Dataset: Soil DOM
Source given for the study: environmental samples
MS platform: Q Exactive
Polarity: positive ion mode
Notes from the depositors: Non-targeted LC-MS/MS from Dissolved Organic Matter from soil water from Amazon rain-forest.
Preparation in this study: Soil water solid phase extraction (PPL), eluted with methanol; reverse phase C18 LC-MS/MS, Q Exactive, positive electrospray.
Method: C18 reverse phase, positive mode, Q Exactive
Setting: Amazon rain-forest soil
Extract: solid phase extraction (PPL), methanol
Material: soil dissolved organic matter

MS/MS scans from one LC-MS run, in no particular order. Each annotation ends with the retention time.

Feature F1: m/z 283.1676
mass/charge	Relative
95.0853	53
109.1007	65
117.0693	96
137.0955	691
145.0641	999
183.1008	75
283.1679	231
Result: Composition C19H23O2+; not identified further. (p = 1.00). Retention 9.6 min.
Peak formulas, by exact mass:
  95.0853 C7H11+
  109.1007 C8H13+
  117.0693 C9H9+
  137.0955 C9H13O+
  145.0641 C10H9O+
  283.1679 C19H23O2+ precursor

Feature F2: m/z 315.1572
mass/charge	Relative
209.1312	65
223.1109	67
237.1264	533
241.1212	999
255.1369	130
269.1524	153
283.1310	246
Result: Composition C19H23O4+; not identified further. (p = 0.99). Retention 9.6 min.
Peak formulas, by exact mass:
  209.1312 C16H17+
  223.1109 C16H15O+ (loss of C3H8O3)
  237.1264 C17H17O+ (loss of C2H6O3)
  241.1212 C16H17O2+ (loss of C3H6O2)
  255.1369 C17H19O2+ (loss of C2H4O2)
  269.1524 C18H21O2+ (loss of CH2O2)
  283.1310 C18H19O3+ (loss of CH4O)

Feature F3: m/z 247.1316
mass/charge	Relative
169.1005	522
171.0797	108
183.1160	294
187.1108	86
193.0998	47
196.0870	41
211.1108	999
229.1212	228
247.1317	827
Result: Composition C15H19O3+; not identified further. (p = 1.00). Retention 8.5 min.
Peak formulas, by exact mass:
  169.1005 C13H13+ (loss of C2H6O3)
  171.0797 C12H11O+ (loss of C3H8O2)
  183.1160 C14H15+ (loss of CH2O2 + H2O)
  187.1108 C13H15O+ (loss of C2H4O2)
  193.0998 C15H13+ (loss of 3 H2O)
  211.1108 C15H15O+ (loss of 2 H2O)
  229.1212 C15H17O2+ (loss of H2O)
  247.1317 C15H19O3+ precursor

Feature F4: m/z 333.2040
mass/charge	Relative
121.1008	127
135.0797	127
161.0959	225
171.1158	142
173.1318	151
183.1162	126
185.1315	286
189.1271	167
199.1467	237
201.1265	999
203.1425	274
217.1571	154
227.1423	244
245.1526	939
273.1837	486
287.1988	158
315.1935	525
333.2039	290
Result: Composition C20H29O4+; not identified further. (p = 0.99). Retention 8.5 min.
Peak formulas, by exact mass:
  121.1008 C9H13+
  135.0797 C9H11O+
  161.0959 C11H13O+
  171.1158 C13H15+
  173.1318 C13H17+
  183.1162 C14H15+
  185.1315 C14H17+
  189.1271 C13H17O+
  199.1467 C15H19+
  201.1265 C14H17O+
  203.1425 C14H19O+
  217.1571 C15H21O+
  227.1423 C16H19O+
  245.1526 C16H21O2+ (loss of C4H8O2)
  273.1837 C18H25O2+ (loss of C2H4O2)
  287.1988 C19H27O2+ (loss of CH2O2)
  315.1935 C20H27O3+ (loss of H2O)
  333.2039 C20H29O4+ precursor

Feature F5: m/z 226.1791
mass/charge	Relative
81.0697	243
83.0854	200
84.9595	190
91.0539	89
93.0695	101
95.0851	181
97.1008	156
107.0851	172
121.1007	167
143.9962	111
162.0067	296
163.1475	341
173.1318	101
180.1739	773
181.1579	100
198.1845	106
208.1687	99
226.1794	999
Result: Composition C13H24NO2+; not identified further. (p = 1.00). Retention 9.1 min.
Candidates, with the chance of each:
  13-amino-13-oxotridecanoic acid, NC(=O)CCCCCCCCCCCC(=O)O as [M+H-H2O]+ (in silico) 7%
  12-cyanododecanoic acid, N#CCCCCCCCCCCCC(=O)O as [M+H]+ 4%
  not listed 89%
Peak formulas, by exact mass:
  81.0697 C6H9+
  83.0854 C6H11+
  91.0539 C7H7+
  93.0695 C7H9+
  95.0851 C7H11+
  97.1008 C7H13+
  107.0851 C8H11+
  121.1007 C9H13+
  163.1475 C12H19+ (loss of CH5NO2)
  173.1318 C13H17+ (loss of 2 H2O + NH3)
  180.1739 C12H22N+ (loss of CH2O2)
  181.1579 C12H21O+ (loss of CH3NO)
  198.1845 C12H24NO+ (loss of CO)
  208.1687 C13H22NO+ (loss of H2O)
  226.1794 C13H24NO2+ precursor

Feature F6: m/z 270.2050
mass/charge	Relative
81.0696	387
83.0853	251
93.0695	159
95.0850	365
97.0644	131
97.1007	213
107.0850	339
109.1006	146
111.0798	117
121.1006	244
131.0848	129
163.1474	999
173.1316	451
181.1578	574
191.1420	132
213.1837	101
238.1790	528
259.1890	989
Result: Composition C15H28NO3+; not identified further. (p = 0.91). Retention 9.6 min.
Peak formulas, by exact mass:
  81.0696 C6H9+
  83.0853 C6H11+
  93.0695 C7H9+
  95.0850 C7H11+
  97.0644 C6H9O+
  97.1007 C7H13+
  107.0850 C8H11+
  109.1006 C8H13+
  111.0798 C7H11O+
  121.1006 C9H13+
  131.0848 C10H11+
  163.1474 C12H19+
  173.1316 C13H17+ (loss of C2H11NO3)
  181.1578 C12H21O+ (loss of C3H7NO2)
  191.1420 C13H19O+ (loss of C2H9NO2)
  213.1837 C13H25O2+ (loss of C2H3NO)
  238.1790 C14H24NO2+ (loss of CH4O)

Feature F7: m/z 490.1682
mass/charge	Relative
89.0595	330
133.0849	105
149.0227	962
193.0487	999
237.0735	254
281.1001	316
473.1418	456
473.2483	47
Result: Ion C24H28NO10+, likely [M+NH4]+ of C24H24O10; structure open. Class: Carboxylic acids and derivatives. (p = 0.97). Retention 9.2 min.
Candidates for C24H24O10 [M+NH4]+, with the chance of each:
  O=C1OCCOCCOC(=O)c2ccccc2C(=O)OCCOCCOC(=O)c2ccccc21 30%
  O=C1OCCOCCOC(=O)c2ccc(cc2)C(=O)OCCOCCOC(=O)c2ccc1cc2 24%
  not listed 46%
Peak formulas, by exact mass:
  89.0595 C4H9O2+
  133.0849 C6H13O3+
  149.0227 C8H5O3+
  193.0487 C10H9O4+
  281.1001 C14H17O6+
  473.1418 C24H25O10+ (loss of NH3)

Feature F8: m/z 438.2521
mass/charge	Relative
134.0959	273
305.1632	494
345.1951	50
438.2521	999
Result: Ion C29H32N3O+, likely [M+H]+ of C29H31N3O; structure open. (p = 0.91). Retention 9.4 min.
Peak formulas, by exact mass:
  134.0959 C9H12N+
  305.1632 C20H21N2O+
  345.1951 C23H25N2O+ (loss of C6H7N)
  438.2521 C29H32N3O+ precursor
